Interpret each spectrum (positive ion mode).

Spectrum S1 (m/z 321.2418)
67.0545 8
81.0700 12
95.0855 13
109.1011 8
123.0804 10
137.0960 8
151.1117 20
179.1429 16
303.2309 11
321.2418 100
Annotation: Composition C20H33O3+; not identified further. It comes off at 266 s.
Annotated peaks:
  67.0545: C5H7+
  81.0700: C6H9+
  95.0855: C7H11+
  109.1011: C8H13+
  123.0804: C8H11O+ (C12H22O2 lost)
  137.0960: C9H13O+ (C11H20O2 lost)
  151.1117: C10H15O+ (C10H18O2 lost)
  179.1429: C12H19O+ (C8H14O2 lost)
  303.2309: C20H31O2+ (H2O lost)
  321.2418: C20H33O3+ (precursor)

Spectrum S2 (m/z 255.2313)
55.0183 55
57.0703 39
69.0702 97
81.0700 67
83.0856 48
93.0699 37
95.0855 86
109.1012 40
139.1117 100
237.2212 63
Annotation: Composition C16H31O2+; not identified further. It comes off at 267 s.
Annotated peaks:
  55.0183: C3H3O+
  57.0703: C4H9+ (C12H22O2 lost)
  69.0702: C5H9+ (C11H22O2 lost)
  81.0700: C6H9+ (C10H22O2 lost)
  83.0856: C6H11+ (C10H20O2 lost)
  93.0699: C7H9+ (C9H22O2 lost)
  95.0855: C7H11+ (C9H20O2 lost)
  109.1012: C8H13+ (C8H18O2 lost)
  139.1117: C9H15O+ (C7H16O lost)
  237.2212: C16H29O+ (H2O lost)

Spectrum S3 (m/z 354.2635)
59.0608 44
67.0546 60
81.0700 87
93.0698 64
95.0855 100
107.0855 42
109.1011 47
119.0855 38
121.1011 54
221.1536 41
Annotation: Ion C20H36NO4+, likely [M+NH4]+ of C20H32O4; structure open. It comes off at 270 s.
Annotated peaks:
  67.0546: C5H7+
  81.0700: C6H9+
  93.0698: C7H9+
  95.0855: C7H11+
  107.0855: C8H11+
  109.1011: C8H13+
  119.0855: C9H11+
  221.1536: C14H21O2+ (C6H15NO2 lost)

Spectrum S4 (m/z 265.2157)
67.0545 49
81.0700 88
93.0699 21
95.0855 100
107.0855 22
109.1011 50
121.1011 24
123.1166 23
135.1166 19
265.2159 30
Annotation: Composition C17H29O2+; not identified further. It comes off at 272 s.
Annotated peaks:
  67.0545: C5H7+ (C12H22O2 lost)
  81.0700: C6H9+ (C11H20O2 lost)
  93.0699: C7H9+ (C10H20O2 lost)
  95.0855: C7H11+ (C10H18O2 lost)
  107.0855: C8H11+ (C9H18O2 lost)
  109.1011: C8H13+ (C9H16O2 lost)
  123.1166: C9H15+ (C8H14O2 lost)
  135.1166: C10H15+ (C7H14O2 lost)
  265.2159: C17H29O2+ (precursor)

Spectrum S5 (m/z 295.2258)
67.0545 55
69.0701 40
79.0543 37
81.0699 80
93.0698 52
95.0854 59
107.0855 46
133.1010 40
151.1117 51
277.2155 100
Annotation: Composition C18H31O3+; not identified further. It comes off at 274 s.
Annotated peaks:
  67.0545: C5H7+
  69.0701: C5H9+
  79.0543: C6H7+
  81.0699: C6H9+
  93.0698: C7H9+
  95.0854: C7H11+
  107.0855: C8H11+ (C10H20O3 lost)
  133.1010: C10H13+ (C8H18O3 lost)
  151.1117: C10H15O+ (C8H16O2 lost)
  277.2155: C18H29O2+ (H2O lost)

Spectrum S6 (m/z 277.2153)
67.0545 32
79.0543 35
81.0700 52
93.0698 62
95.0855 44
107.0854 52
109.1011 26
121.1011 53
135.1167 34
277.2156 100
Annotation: Composition C18H29O2+; not identified further. May be an in-source fragment of S5. It comes off at 275 s.
Annotated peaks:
  67.0545: C5H7+
  79.0543: C6H7+ (C12H22O2 lost)
  81.0700: C6H9+ (C12H20O2 lost)
  93.0698: C7H9+ (C11H20O2 lost)
  95.0855: C7H11+ (C11H18O2 lost)
  107.0854: C8H11+ (C10H18O2 lost)
  109.1011: C8H13+ (C10H16O2 lost)
  135.1167: C10H15+ (C8H14O2 lost)
  277.2156: C18H29O2+ (precursor)

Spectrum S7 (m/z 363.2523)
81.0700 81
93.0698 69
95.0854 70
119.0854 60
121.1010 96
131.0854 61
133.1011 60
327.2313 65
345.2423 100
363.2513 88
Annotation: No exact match. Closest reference: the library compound, CC1CCC2(CO)C(C(=O)O)=CCCC2C1(C)CCC(CO)CCO ([M+H-2H2O]+ 319.2268), shifted by +44.0262 (+C2H4O). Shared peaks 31, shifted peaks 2. That gives C22H35O4+. Treat the relationship as a lead only. It comes off at 276 s.
Annotated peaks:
  81.0700: C6H9+
  93.0698: C7H9+
  95.0854: C7H11+
  119.0854: C9H11+
  131.0854: C10H11+
  133.1011: C10H13+
  327.2313: C22H31O2+ (2 H2O lost)
  345.2423: C22H33O3+ (H2O lost)
  363.2513: C22H35O4+ (precursor)

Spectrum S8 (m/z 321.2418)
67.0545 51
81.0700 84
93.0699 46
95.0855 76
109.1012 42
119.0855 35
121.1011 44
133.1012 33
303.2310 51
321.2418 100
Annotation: Composition C20H33O3+; not identified further. It comes off at 277 s.
Annotated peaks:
  67.0545: C5H7+
  81.0700: C6H9+
  93.0699: C7H9+
  95.0855: C7H11+
  109.1012: C8H13+
  119.0855: C9H11+
  133.1012: C10H13+ (C10H20O3 lost)
  303.2310: C20H31O2+ (H2O lost)
  321.2418: C20H33O3+ (precursor)

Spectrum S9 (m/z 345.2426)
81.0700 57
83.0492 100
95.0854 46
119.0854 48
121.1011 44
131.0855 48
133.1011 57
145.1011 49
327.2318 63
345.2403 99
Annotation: Composition C22H33O3+; not identified further. It comes off at 280 s.
Annotated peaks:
  81.0700: C6H9+
  83.0492: C5H7O+
  95.0854: C7H11+
  119.0854: C9H11+
  131.0855: C10H11+
  133.1011: C10H13+
  145.1011: C11H13+
  327.2318: C22H31O2+ (H2O lost)
  345.2403: C22H33O3+ (precursor)

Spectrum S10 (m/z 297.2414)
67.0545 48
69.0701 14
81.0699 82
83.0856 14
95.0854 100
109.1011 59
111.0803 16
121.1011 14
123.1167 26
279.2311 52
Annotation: Composition C18H33O3+; not identified further. It comes off at 280 s.
Annotated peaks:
  67.0545: C5H7+
  69.0701: C5H9+
  81.0699: C6H9+
  83.0856: C6H11+
  95.0854: C7H11+
  109.1011: C8H13+ (C10H20O3 lost)
  111.0803: C7H11O+ (C11H22O2 lost)
  123.1167: C9H15+ (C9H18O3 lost)
  279.2311: C18H31O2+ (H2O lost)

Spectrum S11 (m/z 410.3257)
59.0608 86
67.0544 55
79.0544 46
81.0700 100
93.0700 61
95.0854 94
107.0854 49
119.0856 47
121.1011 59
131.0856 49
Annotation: Composition C24H44NO4+; not identified further. It comes off at 286 s.
Annotated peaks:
  67.0544: C5H7+
  79.0544: C6H7+
  81.0700: C6H9+
  93.0700: C7H9+
  95.0854: C7H11+
  107.0854: C8H11+
  119.0856: C9H11+
  131.0856: C10H11+

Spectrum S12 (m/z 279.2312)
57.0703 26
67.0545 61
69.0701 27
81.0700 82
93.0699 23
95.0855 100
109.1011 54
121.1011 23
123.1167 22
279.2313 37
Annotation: Composition C18H31O2+; not identified further. It comes off at 287 s.
Annotated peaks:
  57.0703: C4H9+
  67.0545: C5H7+
  69.0701: C5H9+
  81.0700: C6H9+ (C12H22O2 lost)
  93.0699: C7H9+ (C11H22O2 lost)
  95.0855: C7H11+ (C11H20O2 lost)
  109.1011: C8H13+ (C10H18O2 lost)
  123.1167: C9H15+ (C9H16O2 lost)
  279.2313: C18H31O2+ (precursor)

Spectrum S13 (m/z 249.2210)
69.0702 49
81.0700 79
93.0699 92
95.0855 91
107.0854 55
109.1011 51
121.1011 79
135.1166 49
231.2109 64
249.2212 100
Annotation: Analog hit: FA 16:1 | [M+H-H2O]+ | delta +12.0000 | +C. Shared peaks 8, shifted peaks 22. That gives C17H29O+. The link is tentative. It comes off at 287 s.
Annotated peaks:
  69.0702: C5H9+ (C12H20O lost)
  81.0700: C6H9+ (C11H20O lost)
  93.0699: C7H9+ (C10H20O lost)
  95.0855: C7H11+ (C10H18O lost)
  107.0854: C8H11+ (C9H18O lost)
  109.1011: C8H13+ (C9H16O lost)
  135.1166: C10H15+ (C7H14O lost)
  231.2109: C17H27+ (H2O lost)
  249.2212: C17H29O+ (precursor)

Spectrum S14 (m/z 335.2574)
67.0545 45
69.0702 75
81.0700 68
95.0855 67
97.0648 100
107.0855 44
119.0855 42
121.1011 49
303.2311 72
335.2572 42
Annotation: Composition C21H35O3+; not identified further. It comes off at 288 s.
Annotated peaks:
  67.0545: C5H7+
  69.0702: C5H9+
  81.0700: C6H9+
  95.0855: C7H11+
  97.0648: C6H9O+
  107.0855: C8H11+
  119.0855: C9H11+
  303.2311: C20H31O2+ (CH4O lost)
  335.2572: C21H35O3+ (precursor)

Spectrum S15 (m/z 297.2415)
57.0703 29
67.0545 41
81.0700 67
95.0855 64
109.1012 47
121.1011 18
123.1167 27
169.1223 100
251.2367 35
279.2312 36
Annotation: Composition C18H33O3+; not identified further. It comes off at 291 s.
Annotated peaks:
  57.0703: C4H9+
  67.0545: C5H7+
  81.0700: C6H9+
  95.0855: C7H11+
  109.1012: C8H13+ (C10H20O3 lost)
  123.1167: C9H15+ (C9H18O3 lost)
  169.1223: C10H17O2+ (C8H16O lost)
  251.2367: C17H31O+ (CH2O2 lost)
  279.2312: C18H31O2+ (H2O lost)

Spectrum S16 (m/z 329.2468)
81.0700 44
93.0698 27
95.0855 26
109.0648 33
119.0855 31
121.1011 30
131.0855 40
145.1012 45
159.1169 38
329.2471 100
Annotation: Composition C22H33O2+; not identified further. It comes off at 293 s.
Annotated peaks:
  81.0700: C6H9+
  93.0698: C7H9+
  95.0855: C7H11+
  109.0648: C7H9O+
  119.0855: C9H11+
  131.0855: C10H11+ (C12H22O2 lost)
  145.1012: C11H13+ (C11H20O2 lost)
  159.1169: C12H15+ (C10H18O2 lost)
  329.2471: C22H33O2+ (precursor)

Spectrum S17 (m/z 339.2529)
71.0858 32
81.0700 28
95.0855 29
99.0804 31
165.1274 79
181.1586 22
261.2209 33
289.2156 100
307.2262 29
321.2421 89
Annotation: Ion C20H35O4+, likely [M+H]+ of C20H34O4; structure open. It comes off at 294 s.
Annotated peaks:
  71.0858: C5H11+
  81.0700: C6H9+
  95.0855: C7H11+
  99.0804: C6H11O+
  165.1274: C11H17O+ (C9H18O3 lost)
  181.1586: C12H21O+ (C8H14O3 lost)
  261.2209: C18H29O+ (C2H6O3 lost)
  289.2156: C19H29O2+ (CH6O2 lost)
  307.2262: C19H31O3+ (CH4O lost)
  321.2421: C20H33O3+ (H2O lost)

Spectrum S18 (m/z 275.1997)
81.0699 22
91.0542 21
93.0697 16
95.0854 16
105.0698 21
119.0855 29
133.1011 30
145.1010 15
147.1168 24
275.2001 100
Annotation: Composition C18H27O2+; not identified further. It comes off at 294 s.
Annotated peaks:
  81.0699: C6H9+ (C12H18O2 lost)
  91.0542: C7H7+ (C11H20O2 lost)
  93.0697: C7H9+ (C11H18O2 lost)
  95.0854: C7H11+ (C11H16O2 lost)
  105.0698: C8H9+ (C10H18O2 lost)
  119.0855: C9H11+ (C9H16O2 lost)
  133.1011: C10H13+ (C8H14O2 lost)
  145.1010: C11H13+ (C7H14O2 lost)
  147.1168: C11H15+ (C7H12O2 lost)
  275.2001: C18H27O2+ (precursor)

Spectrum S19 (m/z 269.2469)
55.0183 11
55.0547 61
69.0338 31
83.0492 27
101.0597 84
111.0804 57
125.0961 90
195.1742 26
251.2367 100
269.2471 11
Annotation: Composition C17H33O2+; not identified further. It comes off at 295 s.
Annotated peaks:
  55.0183: C3H3O+
  55.0547: C4H7+
  69.0338: C4H5O+
  83.0492: C5H7O+ (C12H26O lost)
  101.0597: C5H9O2+ (C12H24 lost)
  111.0804: C7H11O+ (C10H22O lost)
  125.0961: C8H13O+ (C9H20O lost)
  195.1742: C13H23O+ (C4H10O lost)
  251.2367: C17H31O+ (H2O lost)
  269.2471: C17H33O2+ (precursor)

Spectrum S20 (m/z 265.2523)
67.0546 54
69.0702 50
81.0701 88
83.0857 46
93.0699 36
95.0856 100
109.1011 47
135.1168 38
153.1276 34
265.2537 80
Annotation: Composition C18H33O+; not identified further. It comes off at 296 s.
Annotated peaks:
  67.0546: C5H7+ (C13H26O lost)
  69.0702: C5H9+ (C13H24O lost)
  81.0701: C6H9+ (C12H24O lost)
  83.0857: C6H11+ (C12H22O lost)
  93.0699: C7H9+ (C11H24O lost)
  95.0856: C7H11+ (C11H22O lost)
  109.1011: C8H13+ (C10H20O lost)
  135.1168: C10H15+ (C8H18O lost)
  153.1276: C10H17O+ (C8H16 lost)
  265.2537: C18H33O+ (precursor)

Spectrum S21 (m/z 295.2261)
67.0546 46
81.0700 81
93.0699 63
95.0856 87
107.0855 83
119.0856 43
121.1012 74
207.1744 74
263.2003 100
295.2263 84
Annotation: Composition C18H31O3+; not identified further. It comes off at 297 s.
Annotated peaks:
  67.0546: C5H7+
  81.0700: C6H9+
  93.0699: C7H9+
  95.0856: C7H11+
  107.0855: C8H11+ (C10H20O3 lost)
  119.0856: C9H11+ (C9H20O3 lost)
  207.1744: C14H23O+ (C4H8O2 lost)
  263.2003: C17H27O2+ (CH4O lost)
  295.2263: C18H31O3+ (precursor)

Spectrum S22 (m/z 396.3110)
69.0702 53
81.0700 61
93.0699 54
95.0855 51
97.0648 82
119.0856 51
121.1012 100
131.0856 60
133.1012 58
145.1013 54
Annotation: Ion C23H42NO4+, likely [M+NH4]+ of C23H38O4; structure open. It comes off at 298 s.
Possible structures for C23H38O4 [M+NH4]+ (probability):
  Meteneprost, C=C1CC(O)C(C=CC(O)C(C)(C)CCCC)C1CC=CCCCC(=O)O, p=0.11
  other, p=0.89
Annotated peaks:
  69.0702: C5H9+
  81.0700: C6H9+
  93.0699: C7H9+
  95.0855: C7H11+
  97.0648: C6H9O+
  119.0856: C9H11+
  131.0856: C10H11+
  133.1012: C10H13+
  145.1013: C11H13+

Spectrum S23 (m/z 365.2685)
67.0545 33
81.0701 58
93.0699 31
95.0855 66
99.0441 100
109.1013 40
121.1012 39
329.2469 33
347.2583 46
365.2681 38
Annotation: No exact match. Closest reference: FA 18:3;O ([M+H-H2O]+ 277.2162), shifted by +88.0524 (+C4H8O2). (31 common, 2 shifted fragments) Ion formula C22H37O4+. Treat the relationship as a lead only. It comes off at 298 s.
Annotated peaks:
  67.0545: C5H7+
  81.0701: C6H9+
  93.0699: C7H9+
  95.0855: C7H11+
  109.1013: C8H13+
  329.2469: C22H33O2+ (2 H2O lost)
  347.2583: C22H35O3+ (H2O lost)
  365.2681: C22H37O4+ (precursor)

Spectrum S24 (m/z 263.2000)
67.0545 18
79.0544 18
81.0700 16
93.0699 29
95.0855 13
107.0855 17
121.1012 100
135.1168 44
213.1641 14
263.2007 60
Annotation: Composition C17H27O2+; not identified further. It comes off at 300 s.
Annotated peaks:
  67.0545: C5H7+ (C12H20O2 lost)
  79.0544: C6H7+ (C11H20O2 lost)
  81.0700: C6H9+ (C11H18O2 lost)
  93.0699: C7H9+ (C10H18O2 lost)
  95.0855: C7H11+ (C10H16O2 lost)
  107.0855: C8H11+ (C9H16O2 lost)
  135.1168: C10H15+ (C7H12O2 lost)
  213.1641: C16H21+ (CH6O2 lost)
  263.2007: C17H27O2+ (precursor)

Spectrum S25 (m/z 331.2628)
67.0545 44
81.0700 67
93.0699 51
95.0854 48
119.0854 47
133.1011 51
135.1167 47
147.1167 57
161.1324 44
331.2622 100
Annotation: Composition C22H35O2+; not identified further. It comes off at 301 s.
Annotated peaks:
  67.0545: C5H7+
  81.0700: C6H9+
  93.0699: C7H9+
  95.0854: C7H11+
  119.0854: C9H11+
  133.1011: C10H13+ (C12H22O2 lost)
  135.1167: C10H15+ (C12H20O2 lost)
  147.1167: C11H15+ (C11H20O2 lost)
  161.1324: C12H17+ (C10H18O2 lost)
  331.2622: C22H35O2+ (precursor)

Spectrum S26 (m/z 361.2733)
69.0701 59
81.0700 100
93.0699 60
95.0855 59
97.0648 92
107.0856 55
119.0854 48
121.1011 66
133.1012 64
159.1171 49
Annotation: Composition C23H37O3+; not identified further. It comes off at 301 s.
Annotated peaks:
  69.0701: C5H9+
  81.0700: C6H9+
  93.0699: C7H9+
  95.0855: C7H11+
  97.0648: C6H9O+
  107.0856: C8H11+
  119.0854: C9H11+
  133.1012: C10H13+
  159.1171: C12H15+

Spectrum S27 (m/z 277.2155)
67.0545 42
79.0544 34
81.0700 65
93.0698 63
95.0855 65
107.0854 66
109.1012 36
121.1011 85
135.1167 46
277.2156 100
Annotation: Composition C18H29O2+; not identified further. It comes off at 306 s.
Annotated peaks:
  67.0545: C5H7+
  79.0544: C6H7+ (C12H22O2 lost)
  81.0700: C6H9+ (C12H20O2 lost)
  93.0698: C7H9+ (C11H20O2 lost)
  95.0855: C7H11+ (C11H18O2 lost)
  107.0854: C8H11+ (C10H18O2 lost)
  109.1012: C8H13+ (C10H16O2 lost)
  135.1167: C10H15+ (C8H14O2 lost)
  277.2156: C18H29O2+ (precursor)

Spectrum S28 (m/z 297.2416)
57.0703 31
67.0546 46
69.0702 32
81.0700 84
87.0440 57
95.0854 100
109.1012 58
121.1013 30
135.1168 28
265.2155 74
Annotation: Composition C18H33O3+; not identified further. It comes off at 308 s.
Annotated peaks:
  57.0703: C4H9+
  67.0546: C5H7+
  69.0702: C5H9+
  81.0700: C6H9+
  87.0440: C4H7O2+
  95.0854: C7H11+
  109.1012: C8H13+ (C10H20O3 lost)
  135.1168: C10H15+ (C8H18O3 lost)
  265.2155: C17H29O2+ (CH4O lost)

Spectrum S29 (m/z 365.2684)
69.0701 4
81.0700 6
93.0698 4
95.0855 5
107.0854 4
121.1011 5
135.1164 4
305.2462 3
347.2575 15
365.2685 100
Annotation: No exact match. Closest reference: FA 18:4 ([M+H]+ 277.2162), shifted by +88.0524 (+C4H8O2). 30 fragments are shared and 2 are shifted. Likely C22H36O4, observed as [M+H]+. The link is tentative. It comes off at 309 s.
Annotated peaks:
  69.0701: C5H9+
  81.0700: C6H9+
  93.0698: C7H9+
  95.0855: C7H11+
  107.0854: C8H11+
  135.1164: C10H15+
  347.2575: C22H35O3+ (H2O lost)
  365.2685: C22H37O4+ (precursor)

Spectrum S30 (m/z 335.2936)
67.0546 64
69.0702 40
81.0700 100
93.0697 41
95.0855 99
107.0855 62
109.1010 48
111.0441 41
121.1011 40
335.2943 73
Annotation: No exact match. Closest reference: Chaulmoogric Acid, O=C(O)CCCCCCCCCCCCC1C=CCC1 ([M+H]+ 281.2475), shifted by +54.0470 (+C4H6). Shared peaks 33, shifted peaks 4. Ion C22H39O2+, neutral C22H38O2. The scaffold is a hypothesis. It comes off at 312 s.
Annotated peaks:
  67.0546: C5H7+
  69.0702: C5H9+
  81.0700: C6H9+
  93.0697: C7H9+
  95.0855: C7H11+
  107.0855: C8H11+
  109.1010: C8H13+
  111.0441: C6H7O2+
  335.2943: C22H39O2+ (precursor)

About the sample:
Source given for the study: environmental samples
MS platform: Q Exactive
Preparation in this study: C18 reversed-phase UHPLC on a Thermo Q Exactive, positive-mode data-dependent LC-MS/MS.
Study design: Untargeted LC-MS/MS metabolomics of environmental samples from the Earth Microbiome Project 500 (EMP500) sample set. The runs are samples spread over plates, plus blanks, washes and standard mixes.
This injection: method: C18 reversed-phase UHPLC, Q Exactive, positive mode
Study: EMP 500 Metabolomics
Accession: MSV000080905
